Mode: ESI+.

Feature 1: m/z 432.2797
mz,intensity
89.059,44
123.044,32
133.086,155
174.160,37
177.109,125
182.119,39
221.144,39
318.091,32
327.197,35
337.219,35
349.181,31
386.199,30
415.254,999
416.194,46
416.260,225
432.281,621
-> Composition C18H42NO10+; not identified further. This ion alone may not settle the call. RT = 154 s.
Assigned peaks: 89.059 = C4H9O2+; 133.086 = C6H13O3+; 415.254 = C18H39O10+ (NH3 lost); 432.281 = C18H42NO10+ precursor

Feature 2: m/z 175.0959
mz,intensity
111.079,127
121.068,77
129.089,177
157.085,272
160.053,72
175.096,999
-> C8H15O4+; most likely C8H14O4 as [M+H]+. No structure assigned. RT = 159 s.
Ranked candidates for C8H14O4 [M+H]+: 0.07 1,2-dihydroxy-6-methylheptane-3,4-dione, CC(C)CC(=O)C(=O)C(O)CO; 0.03 Suberic acid, O=C(O)CCCCCCC(=O)O; 0.90 none of these
Assigned peaks: 111.079 = C7H11O+ (CH2O2 + H2O lost); 157.085 = C8H13O3+ (H2O lost); 175.096 = C8H15O4+ precursor

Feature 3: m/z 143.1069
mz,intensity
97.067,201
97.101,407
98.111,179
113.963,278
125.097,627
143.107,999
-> C8H15O2+; most likely C8H14O2 as [M+H]+. No structure assigned. RT = 163 s.
Ranked candidates for C8H14O2 [M+H]+: 0.11 CCCC1CCCC(=O)O1; 0.07 ethyl 2-hexenoate, CCCC=CC(=O)OCC; 0.07 Cyclohexyl acetate, CC(=O)OC1CCCCC1; 0.03 gamma-Octanolactone, CCCCC1CCC(=O)O1; 0.72 none of these
Assigned peaks: 97.101 = C7H13+ (CH2O2 lost); 125.097 = C8H13O+ (H2O lost); 143.107 = C8H15O2+ precursor

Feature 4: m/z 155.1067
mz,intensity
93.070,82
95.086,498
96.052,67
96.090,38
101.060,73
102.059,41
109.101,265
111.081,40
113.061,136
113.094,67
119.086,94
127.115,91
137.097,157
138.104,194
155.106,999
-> Composition C9H15O2+; not identified further. RT = 214 s.
Assigned peaks: 93.070 = C7H9+ (C2H6O2 lost); 95.086 = C7H11+ (C2H4O2 lost); 101.060 = C5H9O2+ (C4H6 lost); 109.101 = C8H13+ (CH2O2 lost); 111.081 = C7H11O+ (C2H4O lost); 113.061 = C6H9O2+ (C3H6 lost); 119.086 = C9H11+ (2 H2O lost); 137.097 = C9H13O+ (H2O lost); 155.106 = C9H15O2+ precursor

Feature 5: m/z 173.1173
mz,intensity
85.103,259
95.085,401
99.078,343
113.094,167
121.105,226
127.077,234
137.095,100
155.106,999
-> C9H17O3+; most likely C9H16O3 as [M+H]+. No structure assigned. RT = 214 s.
Ranked candidates for C9H16O3 [M+H]+: 0.05 CCCC1CCC(CC(=O)O)O1 (in silico); 0.05 3-oxo-nonanoic acid, CCCCCCC(=O)CC(=O)O; 0.04 7-methyl-3-oxooctanoic acid, CC(C)CCCC(=O)CC(=O)O; 0.86 none of these
Assigned peaks: 95.085 = C7H11+ (C2H6O3 lost); 137.095 = C9H13O+ (2 H2O lost); 155.106 = C9H15O2+ (H2O lost)

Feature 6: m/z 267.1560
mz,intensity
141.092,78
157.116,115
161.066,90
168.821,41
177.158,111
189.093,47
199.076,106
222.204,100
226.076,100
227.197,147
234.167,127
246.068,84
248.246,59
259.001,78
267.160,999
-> No annotation. RT = 223 s

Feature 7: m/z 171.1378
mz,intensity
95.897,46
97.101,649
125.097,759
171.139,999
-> C10H19O2+; most likely C10H18O2 as [M+H]+. No structure assigned. RT = 258 s.
Assigned peaks: 97.101 = C7H13+ (C3H6O2 lost); 125.097 = C8H13O+ (C2H6O lost); 171.139 = C10H19O2+ precursor

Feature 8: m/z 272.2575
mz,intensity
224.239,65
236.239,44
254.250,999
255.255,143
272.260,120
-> C16H34NO2+; most likely C16H33NO2 as [M+H]+. No structure assigned. RT = 300 s.
Assigned peaks: 224.239 = C15H30N+ (CH4O2 lost); 254.250 = C16H32NO+ (H2O lost); 272.260 = C16H34NO2+ precursor

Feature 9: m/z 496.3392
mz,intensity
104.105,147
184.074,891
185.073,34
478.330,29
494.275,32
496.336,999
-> Composition C24H51NO7P+; not identified further. Class: Glycerophospholipids. RT = 352 s.
Assigned peaks: 184.074 = C5H15NO4P+; 496.336 = C24H51NO7P+ precursor

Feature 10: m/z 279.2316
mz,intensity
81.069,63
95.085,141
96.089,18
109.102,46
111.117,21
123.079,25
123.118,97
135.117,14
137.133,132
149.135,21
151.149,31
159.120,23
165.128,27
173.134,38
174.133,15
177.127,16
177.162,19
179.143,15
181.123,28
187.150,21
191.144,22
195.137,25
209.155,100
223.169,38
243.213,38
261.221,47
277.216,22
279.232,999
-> C18H30O2, [M+H]+: FA 18:3 or an isomer (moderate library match). Double-bond position and branching are not determined. Compound class: fatty acid. RT = 357 s.
Assigned peaks: 81.069 = C6H9+ (C12H22O2 lost); 95.085 = C7H11+ (C11H20O2 lost); 109.102 = C8H13+ (C10H18O2 lost); 123.118 = C9H15+ (C9H16O2 lost); 135.117 = C10H15+ (C8H16O2 lost); 137.133 = C10H17+ (C8H14O2 lost); 151.149 = C11H19+ (C7H12O2 lost); 165.128 = C11H17O+ (C7H14O lost); 177.127 = C12H17O+ (C6H14O lost); 179.143 = C12H19O+ (C6H12O lost); 181.123 = C11H17O2+ (C7H14 lost); 191.144 = C13H19O+ (C5H12O lost); 195.137 = C12H19O2+ (C6H12 lost); 209.155 = C13H21O2+ (C5H10 lost); 223.169 = C14H23O2+ (C4H8 lost); 261.221 = C18H29O+ (H2O lost); 279.232 = C18H31O2+ precursor

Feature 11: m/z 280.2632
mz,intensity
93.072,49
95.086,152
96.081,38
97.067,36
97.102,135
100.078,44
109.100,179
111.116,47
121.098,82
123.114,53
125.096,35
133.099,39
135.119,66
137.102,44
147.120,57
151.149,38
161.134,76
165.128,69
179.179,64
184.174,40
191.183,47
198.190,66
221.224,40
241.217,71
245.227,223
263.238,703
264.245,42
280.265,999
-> Composition C18H34NO+; not identified further. RT = 409 s.
Assigned peaks: 95.086 = C7H11+ (C11H23NO lost); 96.081 = C6H10N+ (C12H24O lost); 97.102 = C7H13+ (C11H21NO lost); 109.100 = C8H13+ (C10H21NO lost); 111.116 = C8H15+ (C10H19NO lost); 125.096 = C8H13O+ (C10H21N lost); 151.149 = C11H19+ (C7H15NO lost); 165.128 = C11H17O+ (C7H17N lost); 179.179 = C13H23+ (C5H11NO lost); 245.227 = C18H29+ (H2O + NH3 lost); 263.238 = C18H31O+ (NH3 lost); 280.265 = C18H34NO+ precursor

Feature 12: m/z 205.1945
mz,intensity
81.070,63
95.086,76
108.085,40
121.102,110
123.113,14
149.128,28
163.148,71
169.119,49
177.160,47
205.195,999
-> Composition C15H25+; not identified further. RT = 415 s.
Assigned peaks: 81.070 = C6H9+ (C9H16 lost); 95.086 = C7H11+ (C8H14 lost); 121.102 = C9H13+ (C6H12 lost); 163.148 = C12H19+ (C3H6 lost); 205.195 = C15H25+ precursor

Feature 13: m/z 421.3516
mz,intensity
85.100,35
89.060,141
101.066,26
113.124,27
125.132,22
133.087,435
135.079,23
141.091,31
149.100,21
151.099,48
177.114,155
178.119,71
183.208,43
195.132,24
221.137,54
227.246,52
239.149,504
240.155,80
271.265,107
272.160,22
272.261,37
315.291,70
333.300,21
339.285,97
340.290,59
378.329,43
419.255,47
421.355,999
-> C23H49O6+; most likely C23H48O6 as [M+H]+. No structure assigned. Class: Organooxygen compounds. RT = 423 s.
Ranked candidates for C23H48O6 [M+H]+: 0.46 2-[2-[2-[2-(2-tridecoxyethoxy)ethoxy]ethoxy]ethoxy]ethanol, CCCCCCCCCCCCCOCCOCCOCCOCCOCCO; 0.04 CC(C)CC(C)CC(C)CC(C)COCCOCCOCCOCCOCCO; 0.03 CC(C)CC(C)CCCC(C)CCOCCOCCOCCOCCOCCO; 0.47 none of these
Assigned peaks: 85.100 = C6H13+; 125.132 = C9H17+; 135.079 = C9H11O+; 141.091 = C8H13O2+; 239.149 = C10H23O6+ (C13H26 lost); 271.265 = C17H35O2+ (C6H14O4 lost); 315.291 = C19H39O3+ (C4H10O3 lost); 333.300 = C19H41O4+ (C4H8O2 lost); 421.355 = C23H49O6+ precursor

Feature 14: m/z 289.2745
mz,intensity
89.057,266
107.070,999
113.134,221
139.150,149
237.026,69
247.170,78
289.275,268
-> C17H37O3+; most likely C17H36O3 as [M+H]+. No structure assigned. RT = 427 s.
Ranked candidates for C17H36O3 [M+H]+: 0.39 2-(2-tridecoxyethoxy)ethanol, CCCCCCCCCCCCCOCCOCCO; 0.04 2-[2-(11-methyldodecoxy)ethoxy]ethanol, CC(C)CCCCCCCCCCOCCOCCO; 0.57 none of these
Assigned peaks: 107.070 = C4H11O3+ (C13H26 lost); 113.134 = C8H17+ (C9H20O3 lost); 289.275 = C17H37O3+ precursor

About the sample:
Organism or sample type: Homo sapiens
MS platform: maXis
Preparation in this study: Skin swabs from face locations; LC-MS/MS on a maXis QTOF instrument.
Treatment: Colgate facial cleanser
Time: day 14, 24 hours after use
Material: facial skin swab
Dataset: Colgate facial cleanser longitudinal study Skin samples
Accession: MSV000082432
